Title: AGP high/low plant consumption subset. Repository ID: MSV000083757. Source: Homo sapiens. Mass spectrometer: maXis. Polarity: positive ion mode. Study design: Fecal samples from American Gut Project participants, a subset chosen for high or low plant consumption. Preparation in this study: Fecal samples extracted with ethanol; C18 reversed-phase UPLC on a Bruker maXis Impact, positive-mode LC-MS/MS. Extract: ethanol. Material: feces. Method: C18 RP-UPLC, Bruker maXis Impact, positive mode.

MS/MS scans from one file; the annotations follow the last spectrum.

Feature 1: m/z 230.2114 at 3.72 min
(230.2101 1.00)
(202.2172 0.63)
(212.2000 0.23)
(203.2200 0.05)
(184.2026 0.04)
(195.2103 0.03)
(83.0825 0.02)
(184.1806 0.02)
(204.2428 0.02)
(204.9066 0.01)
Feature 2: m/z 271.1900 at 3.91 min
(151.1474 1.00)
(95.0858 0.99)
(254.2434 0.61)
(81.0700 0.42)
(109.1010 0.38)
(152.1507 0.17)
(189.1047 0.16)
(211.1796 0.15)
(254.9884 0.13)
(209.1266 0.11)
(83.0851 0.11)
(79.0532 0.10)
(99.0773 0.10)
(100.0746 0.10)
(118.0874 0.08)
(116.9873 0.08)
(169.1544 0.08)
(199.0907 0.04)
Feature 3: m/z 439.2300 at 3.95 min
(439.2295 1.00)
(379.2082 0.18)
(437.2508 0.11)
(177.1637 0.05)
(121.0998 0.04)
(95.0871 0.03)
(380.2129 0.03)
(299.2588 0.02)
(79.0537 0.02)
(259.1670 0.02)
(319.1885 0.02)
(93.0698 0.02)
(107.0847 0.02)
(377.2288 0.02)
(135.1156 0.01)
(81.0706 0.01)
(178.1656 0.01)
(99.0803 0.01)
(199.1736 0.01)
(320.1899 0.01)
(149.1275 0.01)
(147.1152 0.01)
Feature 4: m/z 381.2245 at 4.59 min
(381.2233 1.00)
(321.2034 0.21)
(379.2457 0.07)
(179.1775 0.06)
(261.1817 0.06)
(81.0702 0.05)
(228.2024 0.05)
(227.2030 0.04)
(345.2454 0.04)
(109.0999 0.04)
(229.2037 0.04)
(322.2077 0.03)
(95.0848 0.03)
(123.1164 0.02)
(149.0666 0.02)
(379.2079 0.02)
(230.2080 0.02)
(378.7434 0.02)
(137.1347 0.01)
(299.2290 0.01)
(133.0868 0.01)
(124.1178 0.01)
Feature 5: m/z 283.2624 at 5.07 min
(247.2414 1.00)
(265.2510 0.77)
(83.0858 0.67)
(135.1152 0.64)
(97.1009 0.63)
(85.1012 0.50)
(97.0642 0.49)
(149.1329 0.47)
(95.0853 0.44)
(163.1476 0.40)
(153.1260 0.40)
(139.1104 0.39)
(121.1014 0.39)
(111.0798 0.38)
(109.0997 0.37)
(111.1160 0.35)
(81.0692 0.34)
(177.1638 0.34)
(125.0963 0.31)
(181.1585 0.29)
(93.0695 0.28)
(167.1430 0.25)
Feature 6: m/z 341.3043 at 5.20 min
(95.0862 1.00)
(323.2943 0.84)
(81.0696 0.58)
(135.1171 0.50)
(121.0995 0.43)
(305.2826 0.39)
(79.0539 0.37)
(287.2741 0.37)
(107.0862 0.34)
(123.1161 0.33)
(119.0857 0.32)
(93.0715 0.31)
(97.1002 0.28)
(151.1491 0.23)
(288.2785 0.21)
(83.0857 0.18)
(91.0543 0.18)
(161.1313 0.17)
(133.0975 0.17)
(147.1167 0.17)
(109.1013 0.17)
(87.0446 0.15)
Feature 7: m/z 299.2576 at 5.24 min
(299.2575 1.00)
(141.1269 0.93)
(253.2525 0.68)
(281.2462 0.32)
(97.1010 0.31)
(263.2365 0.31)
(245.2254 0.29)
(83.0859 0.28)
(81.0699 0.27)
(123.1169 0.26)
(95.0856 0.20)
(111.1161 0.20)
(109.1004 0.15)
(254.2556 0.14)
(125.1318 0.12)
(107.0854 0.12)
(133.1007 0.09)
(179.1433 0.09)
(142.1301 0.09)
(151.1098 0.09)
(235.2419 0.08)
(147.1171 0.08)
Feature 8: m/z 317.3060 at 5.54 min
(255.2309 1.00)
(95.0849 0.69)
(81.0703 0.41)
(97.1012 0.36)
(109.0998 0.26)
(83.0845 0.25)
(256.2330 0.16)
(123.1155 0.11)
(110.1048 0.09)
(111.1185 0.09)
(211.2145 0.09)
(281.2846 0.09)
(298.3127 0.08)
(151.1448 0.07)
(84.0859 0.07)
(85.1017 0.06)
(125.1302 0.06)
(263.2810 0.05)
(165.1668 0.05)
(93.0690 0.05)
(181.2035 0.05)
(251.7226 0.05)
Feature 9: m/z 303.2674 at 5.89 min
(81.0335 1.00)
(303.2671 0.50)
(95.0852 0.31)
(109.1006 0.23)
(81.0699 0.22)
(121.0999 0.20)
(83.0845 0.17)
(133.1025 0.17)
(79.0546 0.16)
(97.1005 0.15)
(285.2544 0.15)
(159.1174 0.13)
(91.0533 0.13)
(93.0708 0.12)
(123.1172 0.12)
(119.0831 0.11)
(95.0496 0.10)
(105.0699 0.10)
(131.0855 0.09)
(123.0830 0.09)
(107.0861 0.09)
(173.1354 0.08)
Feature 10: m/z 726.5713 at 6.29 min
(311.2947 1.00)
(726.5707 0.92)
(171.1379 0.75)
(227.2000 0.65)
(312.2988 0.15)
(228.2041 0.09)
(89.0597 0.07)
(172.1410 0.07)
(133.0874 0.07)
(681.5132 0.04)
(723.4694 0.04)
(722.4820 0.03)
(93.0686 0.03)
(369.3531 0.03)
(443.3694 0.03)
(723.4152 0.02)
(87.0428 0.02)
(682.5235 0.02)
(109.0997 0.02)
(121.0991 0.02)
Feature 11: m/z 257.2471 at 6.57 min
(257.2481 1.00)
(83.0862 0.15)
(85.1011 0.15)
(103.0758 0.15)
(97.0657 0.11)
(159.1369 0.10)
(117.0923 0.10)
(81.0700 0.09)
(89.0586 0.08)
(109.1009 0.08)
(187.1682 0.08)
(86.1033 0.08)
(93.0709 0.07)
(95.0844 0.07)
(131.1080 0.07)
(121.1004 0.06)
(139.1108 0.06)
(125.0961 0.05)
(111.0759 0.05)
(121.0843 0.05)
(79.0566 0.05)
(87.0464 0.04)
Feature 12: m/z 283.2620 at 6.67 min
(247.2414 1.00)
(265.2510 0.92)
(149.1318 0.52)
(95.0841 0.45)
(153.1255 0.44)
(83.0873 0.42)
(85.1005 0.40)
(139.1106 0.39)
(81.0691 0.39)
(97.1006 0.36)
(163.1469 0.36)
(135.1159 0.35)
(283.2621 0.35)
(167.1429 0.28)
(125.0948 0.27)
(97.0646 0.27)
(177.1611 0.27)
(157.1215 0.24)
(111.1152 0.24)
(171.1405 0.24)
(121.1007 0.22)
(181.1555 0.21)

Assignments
1 (230.2114): Likely formula C13H27NO2 ([M+H]+, ion C13H28NO2+).
Fragment ions: m/z 202.2172 C12H28NO+ loss of CO; m/z 212.2000 C13H26NO+ loss of H2O; m/z 230.2101 C13H28NO2+ precursor
2 (271.1900): Likely formula C15H26O4 ([M+H]+, ion C15H27O4+).
Fragment ions: m/z 79.0532 C6H7+; m/z 81.0700 C6H9+; m/z 83.0851 C6H11+; m/z 95.0858 C7H11+; m/z 109.1010 C8H13+; m/z 151.1474 C11H19+
3 (439.2300): Likely formula C21H36O8 ([M+Na]+, ion C21H36NaO8+). Class: Carboxylic acids and derivatives.
Fragment ions: m/z 79.0537 C6H7+; m/z 81.0706 C6H9+; m/z 93.0698 C7H9+; m/z 99.0803 C6H11O+; m/z 107.0847 C8H11+; m/z 135.1156 C10H15+; m/z 177.1637 C13H21+; m/z 259.1670 C15H24NaO2+; m/z 299.2588 C18H35O3+; m/z 377.2288 C20H34NaO5+ loss of CH2O3; m/z 379.2082 C19H32NaO6+ loss of C2H4O2; m/z 439.2295 C21H36NaO8+ precursor
4 (381.2245): Composition C19H34NaO6+; not identified further.
Fragment ions: m/z 81.0702 C6H9+; m/z 95.0848 C7H11+; m/z 123.1164 C9H15+; m/z 261.1817 C15H26NaO2+; m/z 321.2034 C17H30NaO4+ loss of C2H4O2; m/z 381.2233 C19H34NaO6+ precursor
5 (283.2624): Composition C18H35O2+; not identified further.
Fragment ions: m/z 81.0692 C6H9+; m/z 83.0858 C6H11+; m/z 85.1012 C6H13+; m/z 93.0695 C7H9+; m/z 95.0853 C7H11+; m/z 97.0642 C6H9O+; m/z 97.1009 C7H13+; m/z 111.0798 C7H11O+; m/z 111.1160 C8H15+; m/z 121.1014 C9H13+; m/z 125.0963 C8H13O+; m/z 149.1329 C11H17+; m/z 167.1430 C11H19O+; m/z 181.1585 C12H21O+; m/z 247.2414 C18H31+ loss of 2 H2O; m/z 265.2510 C18H33O+ loss of H2O
6 (341.3043): Likely formula C21H40O3 ([M+H]+, ion C21H41O3+).
Candidates for C21H40O3 [M+H]+, with the chance of each: henicosa-12,15-diene-1,2,4-triol, CCCCCC=CCC=CCCCCCCCC(O)CC(O)CO, p=27%; henicosa-12,15-diene-1,2,3-triol, CCCCCC=CCC=CCCCCCCCCC(O)C(O)CO, p=5%; none of these, p=68%
Fragment ions: m/z 79.0539 C6H7+; m/z 81.0696 C6H9+; m/z 83.0857 C6H11+; m/z 87.0446 C4H7O2+; m/z 91.0543 C7H7+; m/z 95.0862 C7H11+; m/z 97.1002 C7H13+; m/z 107.0862 C8H11+; m/z 109.1013 C8H13+; m/z 119.0857 C9H11+; m/z 123.1161 C9H15+; m/z 135.1171 C10H15+; m/z 147.1167 C11H15+; m/z 161.1313 C12H17+; m/z 287.2741 C21H35+ loss of 3 H2O; m/z 305.2826 C21H37O+ loss of 2 H2O; m/z 323.2943 C21H39O2+ loss of H2O
7 (299.2576): Composition C18H35O3+; not identified further. Class: Fatty Acyls.
Fragment ions: m/z 81.0699 C6H9+; m/z 83.0859 C6H11+; m/z 95.0856 C7H11+; m/z 97.1010 C7H13+; m/z 107.0854 C8H11+; m/z 109.1004 C8H13+; m/z 111.1161 C8H15+; m/z 123.1169 C9H15+; m/z 125.1318 C9H17+; m/z 133.1007 C10H13+; m/z 141.1269 C9H17O+; m/z 147.1171 C11H15+; m/z 235.2419 C17H31+ loss of CH2O2 + H2O; m/z 245.2254 C18H29+ loss of 3 H2O; m/z 253.2525 C17H33O+ loss of CH2O2; m/z 263.2365 C18H31O+ loss of 2 H2O; m/z 281.2462 C18H33O2+ loss of H2O; m/z 299.2575 C18H35O3+ precursor
8 (317.3060): Likely formula C19H40O3 ([M+H]+, ion C19H41O3+). Class: Fatty Acyls.
Fragment ions: m/z 81.0703 C6H9+; m/z 83.0845 C6H11+; m/z 85.1017 C6H13+; m/z 93.0690 C7H9+; m/z 95.0849 C7H11+; m/z 97.1012 C7H13+; m/z 255.2309 C16H31O2+ loss of C3H10O; m/z 281.2846 C19H37O+ loss of 2 H2O
9 (303.2674): Composition C21H35O+; not identified further.
Candidates for C21H34O [M+H]+, with the chance of each: 2-[(8Z,11Z)-heptadeca-8,11-dienyl]furan, CCCCCC=CCC=CCCCCCCCc1ccco1, p=11%; none of these, p=89%
Fragment ions: m/z 79.0546 C6H7+; m/z 81.0335 C5H5O+; m/z 81.0699 C6H9+; m/z 83.0845 C6H11+; m/z 91.0533 C7H7+; m/z 95.0496 C6H7O+; m/z 95.0852 C7H11+; m/z 97.1005 C7H13+; m/z 105.0699 C8H9+; m/z 107.0861 C8H11+; m/z 109.1006 C8H13+; m/z 123.1172 C9H15+; m/z 131.0855 C10H11+; m/z 159.1174 C12H15+; m/z 303.2671 C21H35O+ precursor
10 (726.5713): Likely formula C38H76O11 ([M+NH4]+, ion C38H80NO11+). Class: Fatty Acyls.
Candidates for C38H76O11 [M+NH4]+, with the chance of each: CCCCCCCCCCCCCCCCCC(=O)OCCOCCOCCOCCOCCOCCOCCOCCOCCOCC, p=49%; CCCCCCCCCCCCOCCOCCOCCOCCOCCOCCOCCOCCOCCOC(=O)CCCCCCC, p=10%; CCCCCCCCC=CCCCCCCCCOCCOCCOCCOCCOCCOCCOCCOCCOCCOCCO, p=9%; CCCCCCCCCCCC(=O)OCCOCCOCCOCCOCCOCCOCCOCCOCCOCCCCCCCC, p=3%; none of these, p=29%
Fragment ions: m/z 171.1379 C10H19O2+; m/z 227.2000 C14H27O2+; m/z 311.2947 C20H39O2+; m/z 681.5132 C36H73O11+ loss of C2H7N; m/z 726.5707 C38H80NO11+ precursor
11 (257.2471): Composition C16H33O2+; not identified further. Class: Fatty Acyls.
Candidates for C16H32O2 [M+H]+, with the chance of each: Methyl pentadecanoate, CCCCCCCCCCCCCCC(=O)OC, p=46%; none of these, p=54%
Fragment ions: m/z 81.0700 C6H9+; m/z 83.0862 C6H11+; m/z 85.1011 C6H13+; m/z 95.0844 C7H11+; m/z 103.0758 C5H11O2+; m/z 109.1009 C8H13+; m/z 121.1004 C9H13+; m/z 125.0961 C8H13O+; m/z 139.1108 C9H15O+; m/z 159.1369 C9H19O2+ loss of C7H14; m/z 187.1682 C11H23O2+ loss of C5H10; m/z 257.2481 C16H33O2+ precursor
12 (283.2620): Composition C18H35O2+; not identified further.
Fragment ions: m/z 81.0691 C6H9+; m/z 85.1005 C6H13+; m/z 97.0646 C6H9O+; m/z 97.1006 C7H13+; m/z 121.1007 C9H13+; m/z 135.1159 C10H15+; m/z 139.1106 C9H15O+; m/z 149.1318 C11H17+; m/z 157.1215 C9H17O2+; m/z 167.1429 C11H19O+; m/z 247.2414 C18H31+ loss of 2 H2O; m/z 265.2510 C18H33O+ loss of H2O; m/z 283.2621 C18H35O2+ precursor
